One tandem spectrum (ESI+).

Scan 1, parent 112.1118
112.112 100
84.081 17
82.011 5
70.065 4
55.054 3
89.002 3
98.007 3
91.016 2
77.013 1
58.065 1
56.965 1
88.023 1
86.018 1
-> The ion is C7H14N+. May be an in-source fragment. (p = 1.00). Retention time: 44 s.
Peaks: 55.054 C4H7+ (C3H7N lost); 58.065 C3H8N+ (C4H6 lost); 70.065 C4H8N+ (C3H6 lost); 84.081 C5H10N+ (C2H4 lost); 112.112 C7H14N+ precursor

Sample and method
Species: Nicotiana benthamiana
Instrument: Q Exactive
Study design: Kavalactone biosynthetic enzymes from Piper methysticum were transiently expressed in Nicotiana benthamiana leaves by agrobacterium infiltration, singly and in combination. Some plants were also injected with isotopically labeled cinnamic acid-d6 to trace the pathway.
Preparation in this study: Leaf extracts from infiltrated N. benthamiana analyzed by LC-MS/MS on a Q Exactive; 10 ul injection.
This injection: treatment: cinnamic acid-d6 injection; genotype: expressing PmSPS1, PmSPS2 and PmOMT4; material: leaf
Project: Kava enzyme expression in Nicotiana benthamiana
